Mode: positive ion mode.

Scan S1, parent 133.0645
strong (>30%): 95.049 [C6H7O+ (loss of C3H2)] 103.054 [C8H7+ (loss of CH2O)] 105.045 105.070 [C8H9+ (loss of CO)] 107.049 [C7H7O+ (loss of C2H2)] 115.054 [C9H7+ (loss of H2O)] 131.049 133.065 [C9H9O+ (precursor)]
medium (5-30%): 77.039 [C6H5+ (loss of C3H4O)] 79.054 [C6H7+ (loss of C3H2O)] 94.041 [C6H6O+•] 104.060 106.073 118.041 [C8H6O+•]
Which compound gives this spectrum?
Ion formula C9H9O+; adduct and structure open. (p = 0.99). tR 5.6 min.
Structure candidates for C9H8O [M+H]+, most likely first: 2H-1-Benzopyran, C1=Cc2ccccc2OC1, p=0.17 | 4-prop-2-ynylphenol, C#CCc1ccc(O)cc1, p=0.08 | other, p=0.75

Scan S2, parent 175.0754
strong (>30%): 105.070 [C8H9+ (loss of C3H2O2)] 133.064 [C9H9O+ (loss of C2H2O)]
medium (5-30%): 79.054 [C6H7+ (loss of C5H4O2)] 103.054 [C8H7+ (loss of C3H4O2)] 105.046 115.053 [C9H7+ (loss of C2H4O2)] 131.048 [C9H7O+ (loss of C2H4O)] 134.069
weak (<5%): 106.072 107.049
Identity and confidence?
Ion formula C11H11O2+; adduct and structure open. (p = 1.00). tR 5.7 min.

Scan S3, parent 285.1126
strong (>30%): 121.065 [C8H9O+] 135.044 [C8H7O2+] 149.059 [C9H9O2+]
medium (5-30%): 93.069 [C7H9+] 105.043 115.054 [C9H7+] 131.049 [C9H7O+] 137.065 138.092 143.049 [C10H7O+] 150.061 165.054 [C9H9O3+] 171.043 201.055 [C12H9O3+ (loss of C5H8O)]
What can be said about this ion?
Ion C17H17O4+, likely [M+H]+ of C17H16O4; structure open. (p = 0.87). tR 5.9 min.
Structure candidates for C17H16O4 [M+H]+, most likely first: Cc1c(O)ccc2c1OCC(c1ccc3c(c1)OCO3)C2, p=0.06 | 3,9-Dimethoxypterocarpan, COc1ccc2c(c1)OC1c3ccc(OC)cc3OCC21, p=0.05 | other, p=0.89

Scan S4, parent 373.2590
strong (>30%): 95.085 [C7H11+] 97.028 [C5H5O2+] 109.102 [C8H13+] 211.206 [C14H27O+]
medium (5-30%): 71.085 [C5H11+] 81.070 [C6H9+] 85.102 [C6H13+] 97.100 111.116 123.116 [C9H15+] 127.038 [C6H7O3+] 137.131 193.193 212.210
Annotation?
Ion formula C20H37O6+; adduct and structure open. (p = 0.97). tR 6.6 min.

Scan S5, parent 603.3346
strong (>30%): 441.283 [C22H42NaO7+] 603.335 [C28H52NaO12+ (precursor)]
medium (5-30%): 423.272 [C22H40NaO6+] 442.286
weak (<5%): 167.032 [C6H8NaO4+] 203.053 [C6H12NaO6+] 239.238 319.161 331.216 355.216 438.276 438.777 443.289 519.300
What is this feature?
Ion C28H52NaO12+, likely [M+Na]+ of C28H52O12; structure open. (p = 0.96). tR 6.9 min.

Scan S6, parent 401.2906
strong (>30%): 85.101 [C6H13+] 95.085 [C7H11+] 97.028 [C5H5O2+] 99.044 [C5H7O2+] 109.101 [C8H13+] 127.038 [C6H7O3+] 239.237 [C16H31O+]
medium (5-30%): 71.085 [C5H11+] 81.070 [C6H9+] 83.085 [C6H11+] 109.028 [C6H5O2+] 123.116 [C9H15+] 145.049 [C6H9O4+] 257.247 [C16H33O2+]
Best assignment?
Ion formula C22H41O6+; adduct and structure open. (p = 1.00). tR 7.1 min.

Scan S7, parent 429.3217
strong (>30%): 85.101 [C6H13+] 95.085 [C7H11+] 97.028 [C5H5O2+] 99.044 [C5H7O2+] 109.028 [C6H5O2+] 109.101 [C8H13+] 123.117 [C9H15+] 127.039 [C6H7O3+] 267.268 [C18H35O+] 429.321 [C24H45O6+ (precursor)]
medium (5-30%): 71.086 [C5H11+] 81.070 [C6H9+] 145.049 [C6H9O4+] 285.279 [C18H37O2+]
Best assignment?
Ion formula C24H45O6+; adduct and structure open. (p = 0.99). tR 7.8 min.

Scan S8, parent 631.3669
strong (>30%): 203.053 [C6H12NaO6+] 451.304 [C24H44NaO6+] 631.366 [C30H56NaO12+ (precursor)]
medium (5-30%): 315.165 [C12H27O9+] 359.248 448.293 448.800 452.308 469.314 [C24H46NaO7+] 470.318
weak (<5%): 97.028 [C5H5O2+] 324.169 457.299 [C21H45O10+] 538.328
Identity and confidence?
Ion C30H56NaO12+, likely [M+Na]+ of C30H56O12; structure open. (p = 0.92). tR 8.0 min.
Structure candidates for C30H56O12 [M+Na]+, most likely first: CCCCCCCCCCCCCCCCCC(=O)OCC1(OC2OC(CO)C(O)C(O)C2O)OC(CO)C(O)C1O, p=0.06 | CCCCCCCCCCCCCCCCCC(=O)OCC1OC(OC2(CO)OC(CO)C(O)C2O)C(O)C(O)C1O, p=0.05 | CCCCCCCCCCCCCCCCCC(=O)OCC1OC(OC2OC(CO)C(O)C(O)C2O)C(O)C(O)C1O, p=0.05 | CCCCCCCCCCCCCCCCCC(=O)OC1C(O)C(CO)OC1(CO)OC1OC(CO)C(O)C(O)C1O, p=0.04 | other, p=0.80

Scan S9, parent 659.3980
strong (>30%): 497.346 659.399 [C32H60NaO12+ (precursor)]
medium (5-30%): 185.043 203.051 [C6H12NaO6+] 498.350 499.351
What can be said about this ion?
Ion C32H60NaO12+, likely [M+Na]+ of C32H60O12; structure open. (p = 0.98). tR 8.4 min.
Structure candidates for C32H60O12 [M+Na]+, most likely first: CCCCCCCCCCCCCCCCCCCC(=O)OCC1(OC2OC(CO)C(O)C(O)C2O)OC(CO)C(O)C1O, p=0.04 | CCCCCCCCCCCCCCCCCCCC(=O)OCC1OC(OC2(CO)OC(CO)C(O)C2O)C(O)C(O)C1O, p=0.03 | CCCCCCCCCCCCCCCCCCCC(=O)OCC1OC(OC2OC(CO)C(O)C(O)C2O)C(O)C(O)C1O (in silico), p=0.03 | other, p=0.90

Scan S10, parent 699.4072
strong (>30%): 439.379 [C27H51O4+] 440.384
medium (5-30%): 95.085 [C7H11+] 109.100 155.144 183.172 573.486 575.502
weak (<5%): 211.208 257.210 441.381 577.523 599.501 601.521
Identity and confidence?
Ion C33H64O13P+, likely [M+H]+ of C33H63O13P; structure open. (p = 0.97). tR 8.6 min.

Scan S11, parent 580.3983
strong (>30%): 439.379 [C27H51O4+] 440.382
medium (5-30%): 183.175 [C12H23O+] 184.179 226.218 257.215 441.382
weak (<5%): 81.070 85.103 95.086 109.100 [C8H13+] 123.115 227.218
Which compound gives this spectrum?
Fragments are those of a phosphatidylethanolamine. Mass fits PE 24:0, C29H58NO8P, as [M+H]+. tR 8.8 min.

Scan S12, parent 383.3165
strong (>30%): 95.085 [C7H11+] 109.101 [C8H13+] 127.112 [C8H15O+] 183.172 383.315 [C23H43O4+ (precursor)]
medium (5-30%): 71.087 81.069 [C6H9+] 83.085 [C6H11+] 85.100 [C6H13+] 96.086 110.105 123.118 165.165
weak (<5%): 128.113
What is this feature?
Ion formula probably C23H43O4+. tR 9.4 min.

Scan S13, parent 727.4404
strong (>30%): 467.410 [C29H55O4+] 468.414 599.503
medium (5-30%): 183.175 [C12H23O+] 211.206 [C14H27O+] 469.418 600.509 601.515
weak (<5%): 95.085 109.099 137.133 183.041 263.239 337.276
Which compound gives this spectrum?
Ion C35H68O13P+, likely [M+H]+ of C35H67O13P; structure open. (p = 0.94). tR 9.5 min.

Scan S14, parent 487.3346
strong (>30%): 319.146 [C18H24O3P+] 375.207 [C22H32O3P+] 376.212
medium (5-30%): 263.086 320.148 431.271 [C26H40O3P+ (loss of C4H8)] 432.272
What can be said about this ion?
Ion C30H48O3P+, likely [M+H]+ of C30H47O3P; structure open. Likely class: Benzene and substituted derivatives. (p = 0.96). tR 10.0 min.
Structure candidates for C30H47O3P [M+H]+, most likely first: CCP(=O)(Oc1ccc(C(C)(C)C)cc1C(C)(C)C)Oc1ccc(C(C)(C)C)cc1C(C)(C)C (in silico), p=0.08 | bis(2,4-ditert-butyl-6-methylphenyl) hydrogen phosphite, Cc1cc(C(C)(C)C)cc(C(C)(C)C)c1OP(O)Oc1c(C)cc(C(C)(C)C)cc1C(C)(C)C, p=0.06 | bis(2,4-ditert-butylphenyl) ethyl phosphite, CCOP(Oc1ccc(C(C)(C)C)cc1C(C)(C)C)Oc1ccc(C(C)(C)C)cc1C(C)(C)C, p=0.04 | bis(2,6-ditert-butyl-4-methylphenyl) hydrogen phosphite, Cc1cc(C(C)(C)C)c(OP(O)Oc2c(C(C)(C)C)cc(C)cc2C(C)(C)C)c(C(C)(C)C)c1, p=0.04 | other, p=0.78

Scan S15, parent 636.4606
strong (>30%): 495.441 [C31H59O4+] 496.446
medium (5-30%): 109.099 183.175 [C12H23O+] 239.237 [C16H31O+] 257.215 313.275
weak (<5%): 226.219 465.359 497.447
Identity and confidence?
phosphatidylethanolamine; PE 28:0; C33H66NO8P; [M+H]+. tR 10.1 min.

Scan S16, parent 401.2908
strong (>30%): 95.085 [C7H11+] 97.028 [C5H5O2+] 109.100 [C8H13+] 239.237 [C16H31O+]
medium (5-30%): 71.085 [C5H11+] 81.069 [C6H9+] 83.086 [C6H11+] 85.101 [C6H13+] 97.100 123.118 127.038 [C6H7O3+] 221.226 [C16H29+] 240.242 399.306
Best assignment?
Ion formula C22H41O6+; adduct and structure open. (p = 0.94). tR 11.1 min.

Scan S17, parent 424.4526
strong (>30%): 424.452 [C28H58NO+ (precursor)]
medium (5-30%): 200.201 [C12H26NO+]
weak (<5%): 88.076 [C4H10NO+] 172.170 [C10H22NO+] 201.206 228.233 [C14H30NO+] 256.264 [C16H34NO+] 257.270 284.298
Annotation?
Ion C28H58NO+, likely [M+H]+ of C28H57NO; structure open. Likely class: Fatty Acyls. (p = 0.98). tR 11.4 min.
Structure candidates for C28H57NO [M+H]+, most likely first: N-hexadecyldodecanamide, CCCCCCCCCCCCCCCCNC(=O)CCCCCCCCCCC, p=0.46 | N-dodecylhexadecanamide, CCCCCCCCCCCCCCCC(=O)NCCCCCCCCCCCC, p=0.14 | N-octadecyldecanamide, CCCCCCCCCCCCCCCCCCNC(=O)CCCCCCCCC, p=0.07 | N-octylicosanamide, CCCCCCCCCCCCCCCCCCCC(=O)NCCCCCCCC, p=0.04 | N-tetradecyltetradecanamide, CCCCCCCCCCCCCCNC(=O)CCCCCCCCCCCCC, p=0.03 | other, p=0.26

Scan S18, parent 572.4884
strong (>30%): 355.284 [C21H39O4+] 383.315 [C23H43O4+] 411.347 [C25H47O4+] 439.380 [C30H49NO+•]
medium (5-30%): 95.085 [C7H11+] 99.080 [C6H11O+] 109.101 [C8H13+] 127.111 [C8H15O+] 155.143 [C10H19O+] 183.171 327.255 356.288 377.272 412.349
Annotation?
Ion formula C33H66NO6+; adduct and structure open. Likely class: Glycerolipids. (p = 0.99). tR 11.7 min.

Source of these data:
Source given for the study: food metagenome
Mass spectrometer: maXis
Material: food and beverage
Method: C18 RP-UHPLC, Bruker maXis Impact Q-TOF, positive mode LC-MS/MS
Extract: ethanol
Project: Global Foodomics dataset 3500
